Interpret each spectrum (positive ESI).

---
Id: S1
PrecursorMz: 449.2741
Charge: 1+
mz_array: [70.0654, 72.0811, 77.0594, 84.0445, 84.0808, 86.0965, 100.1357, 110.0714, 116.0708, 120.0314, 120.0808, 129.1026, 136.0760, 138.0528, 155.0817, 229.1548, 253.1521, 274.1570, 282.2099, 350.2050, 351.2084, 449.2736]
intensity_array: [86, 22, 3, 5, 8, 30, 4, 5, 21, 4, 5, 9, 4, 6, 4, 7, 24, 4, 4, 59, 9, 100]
label: ["C4H8N+", "C4H10N+", null, "C4H6NO+", "C5H10N+", "C5H12N+", null, "C5H8N3+", "C5H10NO2+", null, "C8H10N+", "C6H13N2O+", "C8H10NO+", "C5H9NNaO2+", "C7H11N2O2+", "C11H21N2O3+", "C11H22N2NaO3+ (loss of C10H16N2O2)", null, null, "C16H29N3NaO4+ (loss of C5H9NO)", null, "C21H38N4NaO5+ (precursor)"]
Assignment: C21H38N4NaO5+; most likely C21H38N4O5 as [M+Na]+. No structure assigned. Likely class: Polypeptides. Observed at 3.8 min.

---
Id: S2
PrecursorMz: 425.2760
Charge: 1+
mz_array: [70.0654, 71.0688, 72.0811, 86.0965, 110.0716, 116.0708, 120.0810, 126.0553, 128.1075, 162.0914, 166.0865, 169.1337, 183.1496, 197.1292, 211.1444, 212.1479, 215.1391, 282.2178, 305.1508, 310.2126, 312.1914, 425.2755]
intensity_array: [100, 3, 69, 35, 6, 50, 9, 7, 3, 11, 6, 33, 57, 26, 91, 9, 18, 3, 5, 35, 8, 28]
label: ["C4H8N+", null, "C4H10N+", "C5H12N+", "C5H8N3+", "C5H10NO2+", "C8H10N+", "C6H8NO2+", null, "C10H12NO+", "C9H12NO2+", "C9H17N2O+", "C10H19N2O+", "C10H17N2O2+", "C11H19N2O2+", null, "C10H19N2O3+", null, null, "C16H28N3O3+ (loss of C5H9NO2)", "C15H26N3O4+ (loss of C6H11NO)", "C21H37N4O5+ (precursor)"]
Assignment: C21H37N4O5+; most likely C21H36N4O5 as [M+H]+. No structure assigned. Observed at 3.9 min.
Ranked candidates for C21H36N4O5 [M+H]+: 0.11 CC(C)CC(N)C(=O)N1CCCC1C(=O)NC(C(=O)N1CCCC1C(=O)O)C(C)C (in silico); 0.03 CCC(C)C(N)C(=O)N1CCCC1C(=O)NC(C(=O)N1CCCC1C(=O)O)C(C)C (in silico); 0.86 other

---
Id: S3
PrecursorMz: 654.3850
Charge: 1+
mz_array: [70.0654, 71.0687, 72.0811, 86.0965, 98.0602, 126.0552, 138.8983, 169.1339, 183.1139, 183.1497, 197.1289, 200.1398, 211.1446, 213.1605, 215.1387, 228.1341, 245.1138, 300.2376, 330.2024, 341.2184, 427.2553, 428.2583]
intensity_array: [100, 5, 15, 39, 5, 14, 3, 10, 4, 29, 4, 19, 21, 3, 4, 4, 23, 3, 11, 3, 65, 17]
label: ["C4H8N+", null, "C4H10N+", "C5H12N+", "C5H8NO+", "C6H8NO2+", null, "C9H17N2O+", "C9H15N2O2+", "C10H19N2O+", "C10H17N2O2+", "C9H18N3O2+", "C11H19N2O2+", null, "C10H19N2O3+", "C10H18N3O3+", "C10H17N2O5+", null, "C15H28N3O5+", null, "C20H35N4O6+", null]
Assignment: C30H52N7O9+; most likely C30H51N7O9 as [M+H]+. No structure assigned. Likely class: Polypeptides. Observed at 3.9 min.
Ranked candidates for C30H51N7O9 [M+H]+: 0.52 CCC(C)C(NC(=O)C(N)CC(N)=O)C(=O)N1CCCC1C(=O)N1CCCC1C(=O)NC(CC(C)C)C(=O)NC(C(=O)O)C(C)O; 0.06 CC(C)CC(NC(=O)C1CCCN1C(=O)C1CCCN1C(=O)C(CC(C)C)NC(=O)C(N)CC(N)=O)C(=O)NC(C(=O)O)C(C)O; 0.03 CCC(C)C(NC(=O)C1CCCN1C(=O)C1CCCN1C(=O)C(NC(=O)C(N)CC(N)=O)C(C)CC)C(=O)NC(C(=O)O)C(C)O (in silico); 0.39 other

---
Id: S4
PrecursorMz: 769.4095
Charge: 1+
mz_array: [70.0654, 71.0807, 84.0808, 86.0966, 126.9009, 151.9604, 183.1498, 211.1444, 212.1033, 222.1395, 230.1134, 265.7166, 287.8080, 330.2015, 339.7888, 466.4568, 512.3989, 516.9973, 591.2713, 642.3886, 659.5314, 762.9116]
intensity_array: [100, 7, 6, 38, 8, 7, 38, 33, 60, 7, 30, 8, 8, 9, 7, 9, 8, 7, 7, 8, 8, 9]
label: ["C4H8N+", null, "C5H10N+", "C5H12N+", null, null, "C10H19N2O+", "C11H19N2O2+", "C9H14N3O3+", null, "C9H16N3O4+", null, null, null, null, null, null, null, null, null, null, null]
Assignment: The ion is C34H57N8O12+. This ion alone may not settle the call. Observed at 4.0 min.

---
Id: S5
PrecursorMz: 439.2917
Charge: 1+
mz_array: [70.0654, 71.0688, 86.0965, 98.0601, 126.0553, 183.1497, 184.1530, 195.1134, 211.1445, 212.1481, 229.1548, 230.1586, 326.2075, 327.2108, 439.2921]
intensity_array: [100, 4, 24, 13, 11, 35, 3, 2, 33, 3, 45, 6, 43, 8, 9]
label: ["C4H8N+", null, "C5H12N+", "C5H8NO+", "C6H8NO2+", "C10H19N2O+", null, null, "C11H19N2O2+", null, "C11H21N2O3+", null, "C16H28N3O4+ (loss of C6H11NO)", null, "C22H39N4O5+ (precursor)"]
Assignment: C22H39N4O5+; most likely C22H38N4O5 as [M+H]+. No structure assigned. Likely class: Polypeptides. Observed at 4.0 min.
Ranked candidates for C22H38N4O5 [M+H]+: 0.04 CC(C)CC(N)C(=O)N1CCCC1C(=O)N1CCCC1C(=O)NC(CC(C)C)C(=O)O; 0.04 CCC(C)C(NC(=O)C1CCCN1C(=O)C1CCCN1C(=O)C(N)CC(C)C)C(=O)O (in silico); 0.03 CCC(C)C(N)C(=O)N1CCCC1C(=O)N1CCCC1C(=O)NC(C(=O)O)C(C)CC (in silico); 0.03 CCC(C)C(N)C(=O)N1CCCC1C(=O)N1CCCC1C(=O)NC(CC(C)C)C(=O)O (in silico); 0.86 other

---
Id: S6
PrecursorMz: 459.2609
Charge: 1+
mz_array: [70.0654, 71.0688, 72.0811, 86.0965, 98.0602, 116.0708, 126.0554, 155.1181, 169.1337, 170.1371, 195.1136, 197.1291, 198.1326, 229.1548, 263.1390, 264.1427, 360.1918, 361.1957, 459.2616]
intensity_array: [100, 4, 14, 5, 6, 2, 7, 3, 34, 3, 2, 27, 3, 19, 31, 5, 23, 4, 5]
label: ["C4H8N+", null, "C4H10N+", "C5H12N+", "C5H8NO+", null, "C6H8NO2+", null, "C9H17N2O+", null, null, "C10H17N2O2+", null, "C11H21N2O3+", "C14H19N2O3+ (loss of C10H16N2O2)", null, "C19H26N3O4+ (loss of C5H9NO)", null, "C24H35N4O5+ (precursor)"]
Assignment: C24H35N4O5+; most likely C24H34N4O5 as [M+H]+. No structure assigned. Likely class: Polypeptides. Observed at 4.0 min.
Ranked candidates for C24H34N4O5 [M+H]+: 0.22 CC(C)C(N)C(=O)N1CCCC1C(=O)N1CCCC1C(=O)NC(Cc1ccccc1)C(=O)O (in silico); 0.78 other

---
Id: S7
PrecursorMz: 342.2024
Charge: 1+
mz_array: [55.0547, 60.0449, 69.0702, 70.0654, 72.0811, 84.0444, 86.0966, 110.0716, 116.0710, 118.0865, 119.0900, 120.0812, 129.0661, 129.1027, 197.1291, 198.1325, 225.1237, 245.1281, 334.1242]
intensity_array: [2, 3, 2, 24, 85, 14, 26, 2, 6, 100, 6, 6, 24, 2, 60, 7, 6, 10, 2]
label: [null, null, null, "C4H8N+", "C4H10N+", "C4H6NO+", "C5H12N+", null, "C5H10NO2+", "C5H12NO2+", null, "C8H10N+", "C5H9N2O2+", null, "C10H17N2O2+ (loss of C6H11NO3)", null, "C11H17N2O3+ (loss of C5H11NO2)", "C14H17N2O2+ (loss of C2H11NO3)", null]
Assignment: The ion is C16H28N3O5+. Observed at 4.0 min.

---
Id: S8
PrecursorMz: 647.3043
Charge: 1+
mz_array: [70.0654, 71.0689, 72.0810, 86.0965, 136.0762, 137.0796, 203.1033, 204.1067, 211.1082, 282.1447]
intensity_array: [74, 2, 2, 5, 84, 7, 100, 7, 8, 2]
label: ["C4H8N+", null, null, "C5H12N+", "C8H10NO+", null, "C8H15N2O4+", null, "C10H15N2O3+", null]
Assignment: The ion is C30H43N6O10+. Likely class: Polypeptides. Observed at 4.0 min.

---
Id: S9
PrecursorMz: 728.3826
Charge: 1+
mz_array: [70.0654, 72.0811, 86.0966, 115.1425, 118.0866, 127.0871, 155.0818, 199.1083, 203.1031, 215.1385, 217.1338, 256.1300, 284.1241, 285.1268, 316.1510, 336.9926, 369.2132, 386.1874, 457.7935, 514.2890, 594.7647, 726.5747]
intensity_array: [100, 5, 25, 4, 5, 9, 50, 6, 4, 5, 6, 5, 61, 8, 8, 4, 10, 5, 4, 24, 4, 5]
label: ["C4H8N+", "C4H10N+", "C5H12N+", null, "C5H12NO2+", "C6H11N2O+", "C7H11N2O2+", "C9H15N2O3+", "C8H15N2O4+", null, "C13H17N2O+", "C11H18N3O4+", "C12H18N3O5+", null, "C13H22N3O6+", null, null, "C24H24N3O2+", null, "C23H40N5O8+", null, null]
Assignment: C32H54N7O12+; most likely C32H53N7O12 as [M+H]+. No structure assigned. Observed at 4.1 min.

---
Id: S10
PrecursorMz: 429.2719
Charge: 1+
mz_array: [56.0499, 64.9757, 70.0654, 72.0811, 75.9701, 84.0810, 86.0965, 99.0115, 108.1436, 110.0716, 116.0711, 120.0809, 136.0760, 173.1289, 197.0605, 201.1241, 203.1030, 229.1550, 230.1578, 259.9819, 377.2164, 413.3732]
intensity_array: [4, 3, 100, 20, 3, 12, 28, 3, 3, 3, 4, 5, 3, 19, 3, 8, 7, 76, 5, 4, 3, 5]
label: [null, null, "C4H8N+", "C4H10N+", null, "C5H10N+", "C5H12N+", null, null, null, null, "C8H10N+", null, "C8H17N2O2+", null, "C9H17N2O3+", "C8H15N2O4+", "C11H21N2O3+", null, null, null, null]
Assignment: C20H37N4O6+; most likely C20H36N4O6 as [M+H]+. No structure assigned. Observed at 4.1 min.
Ranked candidates for C20H36N4O6 [M+H]+: 0.09 CCC(C)C(NC(=O)C1CCCN1C(=O)C(NC(=O)C(N)C(C)O)C(C)C)C(=O)O (in silico); 0.03 CC(C)CC(NC(=O)C1CCCN1C(=O)C(NC(=O)C(N)C(C)O)C(C)C)C(=O)O (in silico); 0.88 other

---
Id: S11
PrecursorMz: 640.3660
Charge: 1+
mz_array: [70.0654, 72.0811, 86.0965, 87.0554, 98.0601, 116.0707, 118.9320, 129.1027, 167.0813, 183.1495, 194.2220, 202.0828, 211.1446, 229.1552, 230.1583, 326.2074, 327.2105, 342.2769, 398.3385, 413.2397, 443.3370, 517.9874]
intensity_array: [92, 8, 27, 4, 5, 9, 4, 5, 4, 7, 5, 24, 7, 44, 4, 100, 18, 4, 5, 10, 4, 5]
label: ["C4H8N+", "C4H10N+", "C5H12N+", "C3H7N2O+", "C5H8NO+", "C5H10NO2+", null, "C6H13N2O+", "C8H11N2O2+", "C10H19N2O+", null, "C7H12N3O4+", "C11H19N2O2+", "C11H21N2O3+", null, "C16H28N3O4+", null, null, "C22H44N3O3+", "C19H33N4O6+", null, null]
Assignment: C29H50N7O9+; most likely C29H49N7O9 as [M+H]+. No structure assigned. Likely class: Polypeptides. Observed at 4.1 min.

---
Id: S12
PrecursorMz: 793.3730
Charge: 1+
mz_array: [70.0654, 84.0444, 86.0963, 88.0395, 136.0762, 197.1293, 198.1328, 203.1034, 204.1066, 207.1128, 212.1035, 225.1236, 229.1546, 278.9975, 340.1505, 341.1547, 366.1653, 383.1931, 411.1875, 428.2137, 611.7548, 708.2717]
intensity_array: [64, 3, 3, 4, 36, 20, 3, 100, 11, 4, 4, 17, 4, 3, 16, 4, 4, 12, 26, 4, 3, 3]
label: ["C4H8N+", null, null, "C3H6NO2+", "C8H10NO+", "C10H17N2O2+", null, null, null, "C11H15N2O2+", null, "C11H17N2O3+", "C11H21N2O3+", null, "C15H22N3O6+", null, null, null, null, null, null, null]
Assignment: C35H53N8O13+; most likely C35H49N7O13 as [M+NH4]+. No structure assigned. Likely class: Polypeptides. Observed at 4.1 min.
Ranked candidates for C35H49N7O13 [M+NH4]+: 0.11 CC(C)CC(NC(=O)C1CCC(=O)N1)C(=O)NC(CC(=O)O)C(=O)NC(C)C(=O)NC(Cc1ccc(O)cc1)C(=O)N1CCCC1C(=O)NC(CO)C(=O)O (in silico); 0.89 other

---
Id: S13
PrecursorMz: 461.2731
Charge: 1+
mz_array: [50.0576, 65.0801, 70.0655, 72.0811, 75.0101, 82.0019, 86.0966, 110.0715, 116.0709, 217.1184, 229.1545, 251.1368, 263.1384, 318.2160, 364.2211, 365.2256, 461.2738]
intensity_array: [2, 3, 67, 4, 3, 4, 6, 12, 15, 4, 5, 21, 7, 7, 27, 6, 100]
label: [null, null, "C4H8N+", "C4H10N+", null, null, "C5H12N+", "C5H8N3+", "C5H10NO2+", "C9H17N2O4+", "C11H21N2O3+", "C11H20N2NaO3+", null, "C16H29N3NaO2+ (loss of C6H9NO3)", "C17H31N3NaO4+ (loss of C5H7NO)", null, "C22H38N4NaO5+ (precursor)"]
Assignment: C22H38N4NaO5+; most likely C22H38N4O5 as [M+Na]+. No structure assigned. Likely class: Polypeptides. Observed at 4.3 min.

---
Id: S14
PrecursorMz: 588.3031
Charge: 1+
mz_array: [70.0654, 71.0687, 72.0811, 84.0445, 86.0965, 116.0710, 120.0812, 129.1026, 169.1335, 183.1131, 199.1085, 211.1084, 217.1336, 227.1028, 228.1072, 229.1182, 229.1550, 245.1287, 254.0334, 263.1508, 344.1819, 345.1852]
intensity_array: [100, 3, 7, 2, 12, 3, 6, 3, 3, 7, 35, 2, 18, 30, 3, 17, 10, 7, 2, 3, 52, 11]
label: ["C4H8N+", null, "C4H10N+", null, "C5H12N+", null, "C8H10N+", null, null, "C9H15N2O2+", "C9H15N2O3+", null, "C13H17N2O+", "C10H15N2O4+", null, "C10H17N2O4+", "C11H21N2O3+", "C14H17N2O2+", null, null, "C15H26N3O6+", null]
Assignment: C29H42N5O8+; most likely C29H41N5O8 as [M+H]+. No structure assigned. Likely class: Polypeptides. Observed at 4.3 min.
Ranked candidates for C29H41N5O8 [M+H]+: 0.17 CC(C)C(NC(=O)C(CCC(=O)O)NC(=O)C1CCCN1C(=O)C(Cc1ccccc1)NC(=O)C1CCCN1)C(=O)O (in silico); 0.05 CC(C)C(NC(=O)C(CCC(=O)O)NC(=O)C1CCCN1C(=O)C1CCCN1C(=O)C(N)Cc1ccccc1)C(=O)O (in silico); 0.78 other

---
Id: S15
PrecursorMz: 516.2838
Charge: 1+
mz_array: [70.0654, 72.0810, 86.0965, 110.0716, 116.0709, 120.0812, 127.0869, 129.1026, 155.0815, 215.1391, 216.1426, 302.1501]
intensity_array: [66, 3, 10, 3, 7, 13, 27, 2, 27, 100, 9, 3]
label: ["C4H8N+", null, "C5H12N+", null, "C5H10NO2+", "C8H10N+", "C6H11N2O+", null, "C7H11N2O2+", "C10H19N2O3+", null, null]
Assignment: The ion is C26H38N5O6+. Likely class: Polypeptides. Observed at 4.3 min.

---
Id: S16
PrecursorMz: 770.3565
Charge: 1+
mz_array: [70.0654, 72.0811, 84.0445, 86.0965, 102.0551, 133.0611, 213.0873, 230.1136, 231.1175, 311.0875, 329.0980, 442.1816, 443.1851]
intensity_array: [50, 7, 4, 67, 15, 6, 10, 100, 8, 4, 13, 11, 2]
label: ["C4H8N+", "C4H10N+", "C4H6NO+", "C5H12N+", "C4H8NO2+", "C4H9N2O3+", "C9H13N2O4+", "C9H16N3O4+", null, null, "C13H17N2O8+", null, null]
Assignment: C33H52N7O14+; most likely C33H51N7O14 as [M+H]+. No structure assigned. Likely class: Carboxylic acids and derivatives. Observed at 4.3 min.

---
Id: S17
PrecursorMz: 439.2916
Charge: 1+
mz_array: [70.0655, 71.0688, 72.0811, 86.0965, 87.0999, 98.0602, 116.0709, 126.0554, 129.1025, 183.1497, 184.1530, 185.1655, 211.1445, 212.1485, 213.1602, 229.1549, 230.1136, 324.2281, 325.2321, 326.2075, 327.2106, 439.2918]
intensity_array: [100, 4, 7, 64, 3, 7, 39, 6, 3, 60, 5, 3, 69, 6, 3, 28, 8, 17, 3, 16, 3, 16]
label: ["C4H8N+", null, "C4H10N+", "C5H12N+", null, "C5H8NO+", "C5H10NO2+", "C6H8NO2+", null, "C10H19N2O+", null, null, "C11H19N2O2+", null, null, "C11H21N2O3+", "C9H16N3O4+", "C17H30N3O3+ (loss of C5H9NO2)", null, "C16H28N3O4+ (loss of C6H11NO)", null, "C22H39N4O5+ (precursor)"]
Assignment: C22H39N4O5+; most likely C22H38N4O5 as [M+H]+. No structure assigned. Likely class: Polypeptides. Observed at 4.3 min.
Ranked candidates for C22H38N4O5 [M+H]+: 0.04 CC(C)CC(N)C(=O)N1CCCC1C(=O)N1CCCC1C(=O)NC(CC(C)C)C(=O)O; 0.04 CCC(C)C(NC(=O)C1CCCN1C(=O)C1CCCN1C(=O)C(N)CC(C)C)C(=O)O (in silico); 0.03 CCC(C)C(N)C(=O)N1CCCC1C(=O)N1CCCC1C(=O)NC(C(=O)O)C(C)CC (in silico); 0.03 CCC(C)C(N)C(=O)N1CCCC1C(=O)N1CCCC1C(=O)NC(CC(C)C)C(=O)O (in silico); 0.86 other

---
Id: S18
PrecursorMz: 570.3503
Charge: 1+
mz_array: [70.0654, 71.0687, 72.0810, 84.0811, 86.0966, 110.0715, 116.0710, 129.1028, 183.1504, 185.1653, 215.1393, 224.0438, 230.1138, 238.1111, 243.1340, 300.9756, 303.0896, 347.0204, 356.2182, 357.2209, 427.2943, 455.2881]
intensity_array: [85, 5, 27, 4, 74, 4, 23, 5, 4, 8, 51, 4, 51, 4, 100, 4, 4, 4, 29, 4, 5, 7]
label: ["C4H8N+", null, "C4H10N+", "C5H10N+", "C5H12N+", null, "C5H10NO2+", "C6H13N2O+", "C10H19N2O+", "C10H21N2O+", "C10H19N2O3+", null, "C9H16N3O4+", null, "C11H19N2O4+", null, null, null, "C17H30N3O5+", null, null, "C22H39N4O6+ (loss of C5H9NO2)"]
Assignment: C27H48N5O8+; most likely C27H47N5O8 as [M+H]+. No structure assigned. Observed at 4.4 min.

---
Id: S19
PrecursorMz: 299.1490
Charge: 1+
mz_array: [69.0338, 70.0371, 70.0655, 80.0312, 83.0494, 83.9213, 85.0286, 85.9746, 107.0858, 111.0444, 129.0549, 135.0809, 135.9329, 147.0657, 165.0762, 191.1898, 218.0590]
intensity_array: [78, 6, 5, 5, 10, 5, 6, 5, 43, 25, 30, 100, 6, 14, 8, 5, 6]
label: ["C4H5O+", null, null, null, "C5H7O+", null, "C4H5O2+", null, "C8H11+ (loss of C7H12O6)", "C6H7O2+ (loss of C9H16O4)", "C6H9O3+ (loss of C9H14O3)", "C9H11O+ (loss of C6H12O5)", null, "C6H11O4+ (loss of C9H12O2)", "C6H13O5+ (loss of C9H10O)", null, null]
Assignment: C15H23O6+; most likely C15H22O6 as [M+H]+. No structure assigned. Observed at 4.5 min.
Ranked candidates for C15H22O6 [M+H]+: 0.14 Cc1ccc(C2OCC(O)C(C(O)C(O)CO)O2)cc1C; 0.11 Cc1ccc(C2OC(CO)C(O)C(C(O)CO)O2)cc1C; 0.05 Cc1ccc(C2OCC(O)C(C(O)C(O)CO)O2)c(C)c1; 0.70 other

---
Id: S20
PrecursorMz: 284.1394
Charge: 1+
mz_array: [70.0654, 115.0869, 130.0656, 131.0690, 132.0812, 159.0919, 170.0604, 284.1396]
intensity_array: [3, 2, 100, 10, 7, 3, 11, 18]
label: [null, "C5H11N2O+ (loss of C11H7NO)", "C9H8N+ indolylmethyl (quinolinium)", null, "C9H10N+ (piece *Cc1c[nH]c2ccccc12)", "C10H11N2+ tryptophan immonium", "C11H8NO+ (loss of C5H10N2O)", "C16H18N3O2+ (precursor)"]
Assignment: [M+H]+, C16H17N3O2, [nH]1cc(CC2NC(=O)C3CCCN3C2=O)c2ccccc12, cyclo(L-Trp-L-Pro) [level 2]. Belongs to Carboxylic acids and derivatives. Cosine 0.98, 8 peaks. Observed at 4.5 min.

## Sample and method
Organism: Staphylococcus aureus
Instrument: Q Exactive
Preparation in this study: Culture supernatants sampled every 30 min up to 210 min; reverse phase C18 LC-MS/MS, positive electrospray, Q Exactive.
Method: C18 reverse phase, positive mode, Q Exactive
Material: culture supernatant
Medium: RPMI + 10% LB
Time: 060 min
Study: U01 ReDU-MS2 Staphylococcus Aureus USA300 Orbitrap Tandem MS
